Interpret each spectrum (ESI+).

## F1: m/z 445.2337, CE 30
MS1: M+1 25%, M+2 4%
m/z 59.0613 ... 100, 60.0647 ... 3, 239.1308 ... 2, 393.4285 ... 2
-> No annotation. Observed at 2.7 min.

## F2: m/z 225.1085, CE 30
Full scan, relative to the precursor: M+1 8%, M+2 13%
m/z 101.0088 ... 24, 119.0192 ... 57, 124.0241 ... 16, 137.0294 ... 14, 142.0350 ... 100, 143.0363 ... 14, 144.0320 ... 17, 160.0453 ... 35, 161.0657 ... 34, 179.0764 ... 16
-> No confident match or formula. Observed at 2.9 min.

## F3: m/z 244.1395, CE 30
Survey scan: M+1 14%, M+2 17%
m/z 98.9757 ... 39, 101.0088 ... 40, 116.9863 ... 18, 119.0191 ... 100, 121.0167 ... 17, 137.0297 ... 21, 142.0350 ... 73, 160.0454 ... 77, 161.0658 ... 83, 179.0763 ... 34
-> Unassigned. Observed at 3.4 min.

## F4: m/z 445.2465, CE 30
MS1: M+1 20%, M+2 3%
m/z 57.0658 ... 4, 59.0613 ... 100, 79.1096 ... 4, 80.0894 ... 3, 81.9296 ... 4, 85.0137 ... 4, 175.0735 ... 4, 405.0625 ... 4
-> Unknown. Observed at 3.9 min.

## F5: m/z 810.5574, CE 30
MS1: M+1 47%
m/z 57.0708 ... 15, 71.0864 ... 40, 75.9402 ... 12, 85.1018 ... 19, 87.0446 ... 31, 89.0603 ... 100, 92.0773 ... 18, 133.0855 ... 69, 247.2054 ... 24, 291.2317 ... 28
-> C41H80NO14+; most likely C41H76O14 as [M+NH4]+. No structure assigned. Likely class: Phenol ethers. (p = 0.91). Observed at 5.0 min.
Ranked candidates for C41H76O14 [M+NH4]+: CCCCCCCCCc1ccc(OCCOCCOCCOCCOCCOCCOCCOCCOCCOCCOCCOCCOCCO)cc1: 0.46; CCCCCCC(C)(C)c1ccc(OCCOCCOCCOCCOCCOCCOCCOCCOCCOCCOCCOCCOCCO)cc1: 0.07; CCC(C)CCC(CC)c1ccc(OCCOCCOCCOCCOCCOCCOCCOCCOCCOCCOCCOCCOCCO)cc1: 0.05; CCCCCC(C)(CC)c1ccc(OCCOCCOCCOCCOCCOCCOCCOCCOCCOCCOCCOCCOCCO)cc1: 0.04; something else: 0.38
Peaks: 57.0708 C4H9+; 71.0864 C5H11+; 85.1018 C6H13+; 87.0446 C4H7O2+; 89.0603 C4H9O2+; 133.0855 C6H13O3+

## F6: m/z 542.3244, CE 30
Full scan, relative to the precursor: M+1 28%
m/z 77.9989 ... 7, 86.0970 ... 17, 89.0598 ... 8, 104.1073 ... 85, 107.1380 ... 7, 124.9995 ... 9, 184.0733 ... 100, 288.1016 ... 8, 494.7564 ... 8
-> [M+H]+ of LPC 20:5, C28H48NO7P (rule-based lipid annotation). Observed at 5.0 min.
Peaks: 86.0970 C5H12N+; 104.1073 C5H14NO+; 124.9995 C2H6O4P+; 184.0733 C5H15NO4P+; 288.1016 C12H19NO5P+

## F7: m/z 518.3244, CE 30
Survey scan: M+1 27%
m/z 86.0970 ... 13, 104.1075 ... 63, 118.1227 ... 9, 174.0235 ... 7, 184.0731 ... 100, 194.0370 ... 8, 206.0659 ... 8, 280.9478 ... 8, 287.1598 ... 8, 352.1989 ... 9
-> Lipid: LPC 18:3 (C26H48NO7P, [M+H]+). Observed at 5.0 min.
Peaks: 86.0970 C5H12N+; 104.1075 C5H14NO+; 118.1227 C6H16NO+; 184.0731 C5H15NO4P+

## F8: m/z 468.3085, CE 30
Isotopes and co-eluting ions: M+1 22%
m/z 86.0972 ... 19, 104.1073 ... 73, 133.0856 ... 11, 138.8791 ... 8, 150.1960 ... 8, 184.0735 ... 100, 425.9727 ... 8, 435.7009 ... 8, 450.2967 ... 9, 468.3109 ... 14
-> lysophosphatidylcholine; LPC 14:0; C22H46NO7P; [M+H]+. Observed at 5.1 min.
Peaks: 86.0972 C5H12N+; 104.1073 C5H14NO+; 133.0856 C6H13O3+; 184.0735 C5H15NO4P+; 468.3109 C22H47NO7P+ (precursor)

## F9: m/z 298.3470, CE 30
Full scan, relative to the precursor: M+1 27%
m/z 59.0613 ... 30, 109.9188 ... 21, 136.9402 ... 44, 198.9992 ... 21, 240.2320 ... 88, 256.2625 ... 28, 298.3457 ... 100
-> Unknown. Observed at 5.3 min.

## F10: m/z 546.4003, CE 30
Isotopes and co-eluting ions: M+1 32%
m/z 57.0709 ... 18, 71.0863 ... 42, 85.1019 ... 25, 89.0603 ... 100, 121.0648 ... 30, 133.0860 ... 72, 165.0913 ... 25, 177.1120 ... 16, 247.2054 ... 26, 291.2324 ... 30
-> C29H56NO8+; most likely C29H52O8 as [M+NH4]+. No structure assigned. Likely class: Phenol ethers. (p = 0.97). Observed at 5.5 min.
Ranked candidates for C29H52O8 [M+NH4]+: CCCCCCCCCc1ccc(OCCOCCOCCOCCOCCOCCOCCO)cc1: 0.49; CCCCCCC(C)(C)c1ccc(OCCOCCOCCOCCOCCOCCOCCO)cc1: 0.06; CCC(C)CCC(CC)c1ccc(OCCOCCOCCOCCOCCOCCOCCO)cc1: 0.05; CC(C)CCCCCCc1ccc(OCCOCCOCCOCCOCCOCCOCCO)cc1: 0.03; something else: 0.37
Peaks: 57.0709 C4H9+; 71.0863 C5H11+; 85.1019 C6H13+; 121.0648 C8H9O+; 165.0913 C10H13O2+; 291.2324 C19H31O2+

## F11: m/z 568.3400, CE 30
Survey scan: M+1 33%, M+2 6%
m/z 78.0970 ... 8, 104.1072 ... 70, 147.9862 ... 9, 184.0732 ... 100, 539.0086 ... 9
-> Fragments are those of a lysophosphatidylcholine. Mass fits LPC 22:6, C30H50NO7P, as [M+H]+. Observed at 5.5 min.
Peaks: 104.1072 C5H14NO+; 184.0732 C5H15NO4P+

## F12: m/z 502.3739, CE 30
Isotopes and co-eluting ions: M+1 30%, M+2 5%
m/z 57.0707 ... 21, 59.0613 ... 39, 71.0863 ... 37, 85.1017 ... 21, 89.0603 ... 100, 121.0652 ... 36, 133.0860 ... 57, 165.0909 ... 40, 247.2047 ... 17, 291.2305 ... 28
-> C27H52NO7+; most likely C27H48O7 as [M+NH4]+. No structure assigned. Likely class: Phenol ethers. (p = 0.96). Observed at 5.6 min.
Ranked candidates for C27H48O7 [M+NH4]+: CCCCCCCCCc1ccc(OCCOCCOCCOCCOCCOCCO)cc1: 0.50; CCCCCCC(C)(C)c1ccc(OCCOCCOCCOCCOCCOCCO)cc1: 0.07; something else: 0.43
Peaks: 57.0707 C4H9+; 71.0863 C5H11+; 85.1017 C6H13+; 121.0652 C8H9O+; 165.0909 C10H13O2+

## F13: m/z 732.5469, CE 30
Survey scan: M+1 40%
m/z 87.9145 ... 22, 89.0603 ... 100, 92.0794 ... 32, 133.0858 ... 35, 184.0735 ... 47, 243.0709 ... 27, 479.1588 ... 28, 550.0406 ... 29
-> No annotation. Observed at 5.6 min.

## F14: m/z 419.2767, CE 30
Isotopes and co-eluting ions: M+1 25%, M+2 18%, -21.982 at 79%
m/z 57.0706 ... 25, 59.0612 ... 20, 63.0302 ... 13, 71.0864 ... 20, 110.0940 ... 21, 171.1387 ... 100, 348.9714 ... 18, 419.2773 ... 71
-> C23H40NaO5+; most likely C23H40O5 as [M+Na]+. No structure assigned. Another ion of the same compound would help confirm this. (p = 0.92). Observed at 5.8 min.
Peaks: 57.0706 C4H9+; 71.0864 C5H11+; 171.1387 C10H19O2+; 419.2773 C23H40NaO5+ (precursor)

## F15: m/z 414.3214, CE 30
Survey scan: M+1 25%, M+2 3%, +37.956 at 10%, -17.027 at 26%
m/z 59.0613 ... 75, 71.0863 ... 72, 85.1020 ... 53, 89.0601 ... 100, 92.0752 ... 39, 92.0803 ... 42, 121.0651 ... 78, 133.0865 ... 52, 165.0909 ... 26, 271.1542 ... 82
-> C23H44NO5+; most likely C23H40O5 as [M+NH4]+. No structure assigned. (p = 0.96). Observed at 5.8 min.
Peaks: 71.0863 C5H11+; 85.1020 C6H13+; 121.0651 C8H9O+; 165.0909 C10H13O2+; 271.1542 C14H23O5+

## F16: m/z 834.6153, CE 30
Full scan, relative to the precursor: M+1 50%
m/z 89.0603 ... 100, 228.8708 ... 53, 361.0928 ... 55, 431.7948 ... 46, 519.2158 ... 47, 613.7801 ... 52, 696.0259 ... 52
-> Unassigned. Observed at 5.8 min.

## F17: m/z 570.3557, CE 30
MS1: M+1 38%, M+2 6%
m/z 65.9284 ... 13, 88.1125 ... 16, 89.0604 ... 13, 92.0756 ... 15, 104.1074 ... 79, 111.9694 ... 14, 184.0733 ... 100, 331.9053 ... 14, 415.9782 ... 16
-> Lipid: LPC 22:5 (C30H52NO7P, [M+H]+). Observed at 5.8 min.
Peaks: 88.1125 C5H14N+; 104.1074 C5H14NO+; 184.0733 C5H15NO4P+

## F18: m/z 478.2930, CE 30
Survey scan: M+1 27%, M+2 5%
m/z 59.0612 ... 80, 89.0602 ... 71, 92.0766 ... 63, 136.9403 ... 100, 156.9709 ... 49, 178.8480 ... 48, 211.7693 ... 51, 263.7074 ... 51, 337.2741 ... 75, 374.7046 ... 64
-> Fragments are those of a lysophosphatidylethanolamine. Mass fits LPE 18:2, C23H44NO7P, as [M+H]+. The chain is known only by its carbons and double bonds. Observed at 5.9 min.
Peaks: 89.0602 C4H9O2+; 337.2741 C21H37O3+

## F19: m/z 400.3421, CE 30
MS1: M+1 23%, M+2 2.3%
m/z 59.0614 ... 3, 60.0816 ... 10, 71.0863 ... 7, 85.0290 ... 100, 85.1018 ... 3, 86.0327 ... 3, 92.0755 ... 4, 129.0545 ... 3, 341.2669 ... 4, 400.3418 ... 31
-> Composition C23H46NO4+; not identified further. Likely class: Fatty Acyls. (p = 1.00). Observed at 5.9 min.
Peaks: 60.0816 C3H10N+; 71.0863 C5H11+; 85.0290 C4H5O2+; 400.3418 C23H46NO4+ (precursor)

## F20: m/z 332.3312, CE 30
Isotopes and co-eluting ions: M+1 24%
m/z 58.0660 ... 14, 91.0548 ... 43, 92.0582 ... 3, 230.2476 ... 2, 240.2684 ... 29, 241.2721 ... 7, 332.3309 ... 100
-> [M]+ of C23H42N: Benzyl-dimethyl-tetradecylammonium, CCCCCCCCCCCCCC[N+](C)(C)Cc1ccccc1, or an isomer much like it. Likely class: Benzene and substituted derivatives. (p = 0.97). Observed at 6.0 min.
Ranked candidates for C23H42N [M]+: Benzyl-dimethyl-tetradecylammonium, CCCCCCCCCCCCCC[N+](C)(C)Cc1ccccc1: 0.97; something else: 0.03
Peaks: 58.0660 C3H8N+; 91.0548 C7H7+; 332.3309 C23H42N+ (precursor)

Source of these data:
Source: Homo sapiens
Acquired on: Thermo Q Exactive Orbitrap
Genotype: IFITM3 overexpression
Strain: THP1
Material: cultured cells
Run details: group: THP1 Oe-IFITM3; chromatography: Reversed phase; ACQUITY UPLC HSS T3 (150 x 2.1mm,1.8um)
Data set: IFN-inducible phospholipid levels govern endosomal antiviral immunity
